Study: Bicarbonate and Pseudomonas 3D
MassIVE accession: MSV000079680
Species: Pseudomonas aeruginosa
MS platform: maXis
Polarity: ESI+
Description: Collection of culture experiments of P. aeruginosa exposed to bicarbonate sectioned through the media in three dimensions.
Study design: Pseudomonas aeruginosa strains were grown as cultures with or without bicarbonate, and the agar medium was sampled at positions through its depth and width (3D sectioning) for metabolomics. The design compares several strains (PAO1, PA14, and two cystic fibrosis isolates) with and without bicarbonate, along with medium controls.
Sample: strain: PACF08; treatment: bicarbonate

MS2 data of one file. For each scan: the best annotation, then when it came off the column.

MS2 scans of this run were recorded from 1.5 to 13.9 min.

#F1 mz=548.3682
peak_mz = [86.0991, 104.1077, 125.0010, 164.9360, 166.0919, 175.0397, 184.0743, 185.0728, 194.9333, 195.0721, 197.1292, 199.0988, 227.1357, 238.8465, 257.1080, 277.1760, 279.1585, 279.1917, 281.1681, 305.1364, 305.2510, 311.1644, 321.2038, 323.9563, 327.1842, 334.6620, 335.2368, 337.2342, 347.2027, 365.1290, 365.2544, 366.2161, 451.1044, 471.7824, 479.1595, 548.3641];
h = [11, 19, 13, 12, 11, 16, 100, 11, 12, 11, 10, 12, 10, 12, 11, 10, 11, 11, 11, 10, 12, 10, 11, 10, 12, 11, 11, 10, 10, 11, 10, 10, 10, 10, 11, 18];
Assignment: [M+H]+ of LPC 20:2, C28H54NO7P (rule-based lipid annotation). Retention 7.18 min.
Peaks: 104.1077: C5H14NO+ | 175.0397: C10H7O3+ | 197.1292: C8H22O3P+ | 199.0988: C13H13NO+• | 279.1585: C16H23O4+ | 337.2342: C20H33O4+ | 548.3641: C28H55NO7P+ precursor

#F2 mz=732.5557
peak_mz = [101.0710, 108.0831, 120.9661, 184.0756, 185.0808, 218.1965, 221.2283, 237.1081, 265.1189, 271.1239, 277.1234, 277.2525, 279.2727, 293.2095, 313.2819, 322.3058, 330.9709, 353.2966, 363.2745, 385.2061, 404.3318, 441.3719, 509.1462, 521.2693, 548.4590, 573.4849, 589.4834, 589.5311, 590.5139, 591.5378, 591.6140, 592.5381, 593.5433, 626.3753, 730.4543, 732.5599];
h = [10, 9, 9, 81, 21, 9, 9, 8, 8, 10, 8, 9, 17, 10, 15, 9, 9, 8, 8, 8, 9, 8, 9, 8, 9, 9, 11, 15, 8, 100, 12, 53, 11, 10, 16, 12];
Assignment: The ion is C40H79NO8P+. Likely class: Glycerophospholipids. Confidence 0.99. Retention 9.89 min.
Peaks: 184.0756: C12H10NO+ | 265.1189: C11H22O5P+ | 277.1234: C19H17O2+ | 277.2525: C19H33O+ | 293.2095: C18H29O3+ | 573.4849: C37H65O4+ | 589.4834: C37H65O5+ | 589.5311: C35H74O4P+ | 590.5139: C37H68NO4+ | 591.5378: C38H71O4+ | 592.5381: C34H75NO4P+ | 732.5599: C40H79NO8P+ precursor

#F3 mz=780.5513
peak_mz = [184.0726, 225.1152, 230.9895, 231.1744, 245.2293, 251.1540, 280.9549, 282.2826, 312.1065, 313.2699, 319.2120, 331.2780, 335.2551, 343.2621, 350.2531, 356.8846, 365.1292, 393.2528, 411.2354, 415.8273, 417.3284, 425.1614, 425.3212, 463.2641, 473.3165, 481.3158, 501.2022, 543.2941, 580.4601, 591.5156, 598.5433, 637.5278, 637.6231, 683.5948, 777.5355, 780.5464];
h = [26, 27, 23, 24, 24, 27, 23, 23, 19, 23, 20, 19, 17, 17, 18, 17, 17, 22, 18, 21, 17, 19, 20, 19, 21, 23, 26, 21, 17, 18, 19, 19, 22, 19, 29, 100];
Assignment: phosphatidylcholine; PC 36:5; C44H78NO8P; [M+H]+. Retention 8.82 min.
Peaks: 184.0726: C5H15NO4P+ | 225.1152: C15H15NO+• | 231.1744: C16H23O+ | 335.2551: C21H35O3+ | 343.2621: C23H35O2+ | 393.2528: C23H38O3P+ | 425.3212: C32H41+ | 473.3165: C29H46O3P+ | 543.2941: C27H46NO8P+• | 637.5278: C39H74O4P+ | 780.5464: C44H79NO8P+ precursor

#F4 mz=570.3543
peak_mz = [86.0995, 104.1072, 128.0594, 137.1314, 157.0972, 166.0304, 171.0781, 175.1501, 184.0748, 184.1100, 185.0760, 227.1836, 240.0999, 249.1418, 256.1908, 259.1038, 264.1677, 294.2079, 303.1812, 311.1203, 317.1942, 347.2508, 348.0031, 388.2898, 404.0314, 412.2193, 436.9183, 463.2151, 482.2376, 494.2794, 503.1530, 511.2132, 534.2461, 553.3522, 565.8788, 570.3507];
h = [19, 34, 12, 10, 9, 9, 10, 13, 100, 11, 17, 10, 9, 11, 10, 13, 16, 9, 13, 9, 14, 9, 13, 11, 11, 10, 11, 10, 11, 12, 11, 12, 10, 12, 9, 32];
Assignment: LPC 22:5, C30H52NO7P, [M+H]+; lysophosphatidylcholine by its class-specific fragments. Retention 6.91 min.
Peaks: 104.1072: C5H14NO+ | 137.1314: C10H17+ | 171.0781: C5H16O4P+ | 184.0748: C12H10NO+ | 184.1100: C6H19NO3P+ | 256.1908: C14H26NO3+ | 294.2079: C17H28NO3+ | 494.2794: C27H43O6P+• | 553.3522: C30H52NO6P+• | 570.3507: C30H53NO7P+ precursor

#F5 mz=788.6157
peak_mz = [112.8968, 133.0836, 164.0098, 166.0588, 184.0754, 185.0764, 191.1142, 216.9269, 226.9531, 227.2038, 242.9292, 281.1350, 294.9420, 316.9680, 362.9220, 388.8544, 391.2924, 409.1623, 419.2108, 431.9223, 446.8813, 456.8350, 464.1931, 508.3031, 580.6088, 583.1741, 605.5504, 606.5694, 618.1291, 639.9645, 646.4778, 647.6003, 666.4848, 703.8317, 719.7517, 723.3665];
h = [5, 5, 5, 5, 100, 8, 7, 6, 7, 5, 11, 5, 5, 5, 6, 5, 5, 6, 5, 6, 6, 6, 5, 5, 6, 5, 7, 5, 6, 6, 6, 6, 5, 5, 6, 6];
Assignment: The ion is C44H87NO8P+. Likely class: Glycerophospholipids. Confidence 0.93. Retention 13.21 min.
Peaks: 164.0098: C4H7NO4P+ | 184.0754: C12H10NO+ | 508.3031: C24H47NO8P+ | 605.5504: C39H73O4+ | 646.4778: C35H69NO7P+ | 647.6003: C42H79O4+

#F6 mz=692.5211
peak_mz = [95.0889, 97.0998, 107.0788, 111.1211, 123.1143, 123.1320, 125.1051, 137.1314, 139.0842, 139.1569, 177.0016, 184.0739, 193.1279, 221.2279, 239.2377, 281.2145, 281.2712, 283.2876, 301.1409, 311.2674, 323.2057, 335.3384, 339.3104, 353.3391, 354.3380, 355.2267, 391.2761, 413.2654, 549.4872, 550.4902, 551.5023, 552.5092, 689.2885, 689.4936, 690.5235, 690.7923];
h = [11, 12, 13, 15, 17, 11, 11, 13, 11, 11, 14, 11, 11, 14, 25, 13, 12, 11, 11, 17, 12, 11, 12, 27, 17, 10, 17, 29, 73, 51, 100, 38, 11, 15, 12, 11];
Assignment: The ion is C37H75NO8P+. Confidence 1.00. Retention 10.08 min.
Peaks: 97.0998: C7H13+ | 137.1314: C10H17+ | 239.2377: C16H31O+ | 281.2145: C20H27N+• | 353.3391: C23H45O2+ | 354.3380: C22H44NO2+ | 355.2267: C23H31O3+ | 413.2654: C19H42O7P+ | 549.4872: C35H65O4+ | 551.5023: C35H67O4+
